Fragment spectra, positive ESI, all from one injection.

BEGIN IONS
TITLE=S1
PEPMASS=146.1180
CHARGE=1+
87.0441 100 C4H7O2+
146.1179 90 C7H16NO2+ (precursor)
60.0808 29 C3H10N+
101.0702 6
END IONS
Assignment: Composition C7H16NO2+; not identified further. Estimated probability 1.00. Retention time: 1.4 min.

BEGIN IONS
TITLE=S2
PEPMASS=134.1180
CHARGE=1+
72.0805 100 C4H10N+
98.0981 31
134.1166 22 C6H16NO2+ (precursor)
58.0649 10 C3H8N+
116.1078 7 C6H14NO+
59.0478 5
70.0650 5 C4H8N+
102.0937 5
92.0566 4
56.0483 3
END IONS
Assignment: C6H16NO2+; most likely C6H15NO2 as [M+H]+. No structure assigned. Estimated probability 0.99. Retention time: 1.4 min.

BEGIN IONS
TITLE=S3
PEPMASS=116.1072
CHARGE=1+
98.0974 100 C6H12N+
70.0647 73 C4H8N+
116.1070 18 C6H14NO+ (precursor)
84.9596 7
69.9835 6
74.0952 6
END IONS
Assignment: Composition C6H14NO+; not identified further. Estimated probability 0.99. Retention time: 1.5 min.

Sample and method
Sample origin: Mus musculus
MS platform: 6545 Q-TOF LC/MS
Extract: chloroform-methanol-water (1:3:1)
Material: bronchoalveolar lavage fluid
Latitude and longitude as deposited: 40.00 N, 83.02 W
Treatment: IL-4 engineered extracellular vesicles
Health: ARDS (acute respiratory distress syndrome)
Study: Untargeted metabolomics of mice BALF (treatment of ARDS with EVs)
